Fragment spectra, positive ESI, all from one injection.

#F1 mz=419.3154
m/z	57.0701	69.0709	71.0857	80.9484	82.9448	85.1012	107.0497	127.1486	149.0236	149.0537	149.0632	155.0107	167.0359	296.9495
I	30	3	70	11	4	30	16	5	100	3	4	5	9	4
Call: Best formula C26H42O4 as [M+H]+; not identified further. Elutes at 17.1 min. Collision energy 32.
Assigned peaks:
57.0701 = C4H9+
71.0857 = C5H11+
85.1012 = C6H13+
107.0497 = C7H7O+
127.1486 = C9H19+
149.0236 = C8H5O3+

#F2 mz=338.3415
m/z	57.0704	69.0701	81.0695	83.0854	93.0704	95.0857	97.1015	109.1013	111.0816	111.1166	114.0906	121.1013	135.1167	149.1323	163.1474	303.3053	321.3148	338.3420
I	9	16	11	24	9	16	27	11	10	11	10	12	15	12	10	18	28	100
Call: Ion formula C22H44NO+; adduct and structure open. Possibly formed in the source. Elutes at 17.1 min. Collision energy 32.
Assigned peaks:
57.0704 = C4H9+
69.0701 = C5H9+
81.0695 = C6H9+
83.0854 = C6H11+
93.0704 = C7H9+
95.0857 = C7H11+
97.1015 = C7H13+
109.1013 = C8H13+
111.1166 = C8H15+
114.0906 = C6H12NO+
121.1013 = C9H13+
135.1167 = C10H15+
149.1323 = C11H17+
163.1474 = C12H19+
303.3053 = C22H39+ (H2O + NH3 lost)
321.3148 = C22H41O+ (NH3 lost)
338.3420 = C22H44NO+ (precursor)

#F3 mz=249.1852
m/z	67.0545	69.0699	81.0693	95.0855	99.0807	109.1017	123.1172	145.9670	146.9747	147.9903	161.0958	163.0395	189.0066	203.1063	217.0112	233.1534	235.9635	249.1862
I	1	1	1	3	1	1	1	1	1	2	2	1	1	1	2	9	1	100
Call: Ion formula C16H25O2+; adduct and structure open. Elutes at 17.1 min. Collision energy 32.
Assigned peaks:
67.0545 = C5H7+
69.0699 = C5H9+
81.0693 = C6H9+
95.0855 = C7H11+
99.0807 = C6H11O+
109.1017 = C8H13+
123.1172 = C9H15+
161.0958 = C11H13O+ (C5H12O lost)
233.1534 = C15H21O2+ (CH4 lost)
249.1862 = C16H25O2+ (precursor)

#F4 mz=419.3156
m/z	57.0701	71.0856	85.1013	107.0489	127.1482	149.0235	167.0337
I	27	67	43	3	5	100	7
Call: Best formula C26H42O4 as [M+H]+; not identified further. Elutes at 17.2 min. Collision energy 32.
Assigned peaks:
57.0701 = C4H9+
71.0856 = C5H11+
85.1013 = C6H13+
127.1482 = C9H19+
149.0235 = C8H5O3+
167.0337 = C8H7O4+

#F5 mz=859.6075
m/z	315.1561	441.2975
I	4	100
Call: Ion formula C52H84NaO8+; adduct and structure open. Elutes at 17.2 min. Collision energy 32.
Assigned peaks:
441.2975 = C26H42NaO4+

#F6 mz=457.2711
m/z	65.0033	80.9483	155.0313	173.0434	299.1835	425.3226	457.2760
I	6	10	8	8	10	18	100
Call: Unassigned. Elutes at 17.2 min. Collision energy 32.

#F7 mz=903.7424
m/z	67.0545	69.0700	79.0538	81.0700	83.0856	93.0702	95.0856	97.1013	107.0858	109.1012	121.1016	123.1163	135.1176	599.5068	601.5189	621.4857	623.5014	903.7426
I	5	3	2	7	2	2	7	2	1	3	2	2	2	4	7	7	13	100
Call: Likely formula C57H100O6 ([M+Na]+, ion C57H100NaO6+). Class: Glycerolipids. Elutes at 17.2 min. Collision energy 32.
Assigned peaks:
67.0545 = C5H7+
69.0700 = C5H9+
79.0538 = C6H7+
81.0700 = C6H9+
83.0856 = C6H11+
93.0702 = C7H9+
95.0856 = C7H11+
97.1013 = C7H13+
107.0858 = C8H11+
109.1012 = C8H13+
121.1016 = C9H13+
123.1163 = C9H15+
135.1176 = C10H15+
621.4857 = C39H66NaO4+
623.5014 = C39H68NaO4+
903.7426 = C57H100NaO6+ (precursor)

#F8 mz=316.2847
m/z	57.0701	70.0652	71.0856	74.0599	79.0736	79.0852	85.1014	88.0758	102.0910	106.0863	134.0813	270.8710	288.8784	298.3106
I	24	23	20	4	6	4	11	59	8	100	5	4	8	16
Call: Ion formula C18H38NO3+; adduct and structure open. Elutes at 17.2 min. Collision energy 32.
Chance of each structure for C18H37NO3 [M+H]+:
N,N-bis(2-hydroxyethyl)tetradecanamide, CCCCCCCCCCCCCC(=O)N(CCO)CCO, p=0.25
not listed, p=0.75
Assigned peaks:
57.0701 = C4H9+
70.0652 = C4H8N+
71.0856 = C5H11+
85.1014 = C6H13+
88.0758 = C4H10NO+
102.0910 = C5H12NO+
106.0863 = C4H12NO2+
134.0813 = C5H12NO3+

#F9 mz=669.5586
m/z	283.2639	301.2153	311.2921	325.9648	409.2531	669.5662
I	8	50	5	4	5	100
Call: No annotation. Elutes at 17.2 min. Collision energy 32.

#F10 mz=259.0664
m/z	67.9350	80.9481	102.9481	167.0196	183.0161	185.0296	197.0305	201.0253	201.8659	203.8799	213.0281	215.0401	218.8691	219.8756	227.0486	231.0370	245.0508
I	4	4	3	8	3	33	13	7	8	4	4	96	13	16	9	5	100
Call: Not annotated. Elutes at 17.3 min. Collision energy 32.

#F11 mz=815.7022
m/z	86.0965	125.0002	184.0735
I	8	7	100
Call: Level 3: SM 42:1;O2 | C47H95N2O6P | [M+H]+. Elutes at 17.3 min. Collision energy 32.
Assigned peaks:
86.0965 = C5H12N+
125.0002 = C2H6O4P+
184.0735 = C5H15NO4P+

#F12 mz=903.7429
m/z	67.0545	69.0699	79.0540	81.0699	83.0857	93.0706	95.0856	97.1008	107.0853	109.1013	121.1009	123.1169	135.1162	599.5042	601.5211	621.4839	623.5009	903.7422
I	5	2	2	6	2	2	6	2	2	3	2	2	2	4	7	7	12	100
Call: Likely formula C57H100O6 ([M+Na]+, ion C57H100NaO6+). Elutes at 17.3 min. Collision energy 32.
Assigned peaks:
67.0545 = C5H7+
69.0699 = C5H9+
79.0540 = C6H7+
81.0699 = C6H9+
83.0857 = C6H11+
93.0706 = C7H9+
95.0856 = C7H11+
97.1008 = C7H13+
107.0853 = C8H11+
109.1013 = C8H13+
121.1009 = C9H13+
123.1169 = C9H15+
135.1162 = C10H15+
599.5042 = C39H67O4+
601.5211 = C39H69O4+
621.4839 = C39H66NaO4+
623.5009 = C39H68NaO4+
903.7422 = C57H100NaO6+ (precursor)

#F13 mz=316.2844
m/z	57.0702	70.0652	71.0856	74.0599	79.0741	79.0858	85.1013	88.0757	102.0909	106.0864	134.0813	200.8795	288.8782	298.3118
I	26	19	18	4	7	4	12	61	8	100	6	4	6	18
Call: Ion formula C18H38NO3+; adduct and structure open. Elutes at 17.3 min. Collision energy 32.
Chance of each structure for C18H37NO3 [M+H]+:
N,N-bis(2-hydroxyethyl)tetradecanamide, CCCCCCCCCCCCCC(=O)N(CCO)CCO, p=0.25
not listed, p=0.75
Assigned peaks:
57.0702 = C4H9+
70.0652 = C4H8N+
71.0856 = C5H11+
74.0599 = C3H8NO+
85.1013 = C6H13+
88.0757 = C4H10NO+
102.0909 = C5H12NO+
106.0864 = C4H12NO2+
134.0813 = C5H12NO3+

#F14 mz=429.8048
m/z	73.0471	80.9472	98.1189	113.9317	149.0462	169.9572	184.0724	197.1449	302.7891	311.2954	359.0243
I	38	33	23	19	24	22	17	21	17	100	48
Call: No confident match or formula. Elutes at 17.3 min. Collision energy 32.

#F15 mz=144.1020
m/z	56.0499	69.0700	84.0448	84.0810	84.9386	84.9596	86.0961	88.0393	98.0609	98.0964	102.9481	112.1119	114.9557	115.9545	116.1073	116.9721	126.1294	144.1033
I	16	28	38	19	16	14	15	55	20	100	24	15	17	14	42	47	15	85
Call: Ion formula C7H14NO2+; adduct and structure open. Elutes at 17.3 min. Collision energy 32.
Assigned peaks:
56.0499 = C3H6N+ (C4H8O2 lost)
69.0700 = C5H9+ (C2H5NO2 lost)
84.0448 = C4H6NO+ (C3H8O lost)
84.0810 = C5H10N+ (C2H4O2 lost)
86.0961 = C5H12N+ (C2H2O2 lost)
88.0393 = C3H6NO2+ (C4H8 lost)
98.0609 = C5H8NO+ (C2H6O lost)
98.0964 = C6H12N+ (CH2O2 lost)
116.1073 = C6H14NO+ (CO lost)
144.1033 = C7H14NO2+ (precursor)

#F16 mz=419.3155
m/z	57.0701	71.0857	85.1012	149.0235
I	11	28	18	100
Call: Level 4: C26H42O4 | [M+H]+. Elutes at 17.3 min. Collision energy 32.
Assigned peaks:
57.0701 = C4H9+
71.0857 = C5H11+
85.1012 = C6H13+
149.0235 = C8H5O3+

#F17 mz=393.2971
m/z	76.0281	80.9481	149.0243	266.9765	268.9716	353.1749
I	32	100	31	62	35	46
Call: Unknown. Elutes at 17.3 min. Collision energy 32.

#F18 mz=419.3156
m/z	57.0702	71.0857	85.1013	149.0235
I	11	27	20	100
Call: C26H43O4+ fits the precursor and fragments; [M+H]+ of C26H42O4. Structure not assigned. Elutes at 17.4 min. Collision energy 32.
Assigned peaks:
57.0702 = C4H9+
71.0857 = C5H11+
85.1013 = C6H13+
149.0235 = C8H5O3+

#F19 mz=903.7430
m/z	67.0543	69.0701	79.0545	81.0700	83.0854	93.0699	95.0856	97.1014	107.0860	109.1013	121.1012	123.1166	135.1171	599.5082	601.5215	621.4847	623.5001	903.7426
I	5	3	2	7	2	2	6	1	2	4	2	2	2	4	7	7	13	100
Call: Likely formula C57H100O6 ([M+Na]+, ion C57H100NaO6+). Class: Glycerolipids. Elutes at 17.4 min. Collision energy 32.
Assigned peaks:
67.0543 = C5H7+
69.0701 = C5H9+
79.0545 = C6H7+
81.0700 = C6H9+
83.0854 = C6H11+
93.0699 = C7H9+
95.0856 = C7H11+
97.1014 = C7H13+
107.0860 = C8H11+
109.1013 = C8H13+
121.1012 = C9H13+
123.1166 = C9H15+
135.1171 = C10H15+
601.5215 = C39H69O4+
621.4847 = C39H66NaO4+
623.5001 = C39H68NaO4+
903.7426 = C57H100NaO6+ (precursor)

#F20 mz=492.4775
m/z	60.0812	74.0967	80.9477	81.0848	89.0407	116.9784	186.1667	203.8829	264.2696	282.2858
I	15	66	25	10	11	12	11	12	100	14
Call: Head-group and chain ions give ceramide: Cer 18:1;O2/14:0, C32H63NO3, [M+H-H2O]+. Double-bond positions are not determined. Elutes at 17.4 min. Collision energy 32.
Assigned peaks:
74.0967 = C4H12N+
264.2696 = C18H34N+

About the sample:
Organism or sample type: Homo sapiens
MS platform: Thermo Q Exactive HF-X Orbitrap
Preparation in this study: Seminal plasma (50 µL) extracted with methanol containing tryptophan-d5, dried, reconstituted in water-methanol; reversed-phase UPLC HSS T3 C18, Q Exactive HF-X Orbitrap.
Sample metadata: clinical group: low semen quality; material: seminal plasma; birth outcome: Not-live birth; chromatography: Reversed phase; Acquity UPLC HSS T3 C18 (100 x 2.1mm, 1.8um)
Project: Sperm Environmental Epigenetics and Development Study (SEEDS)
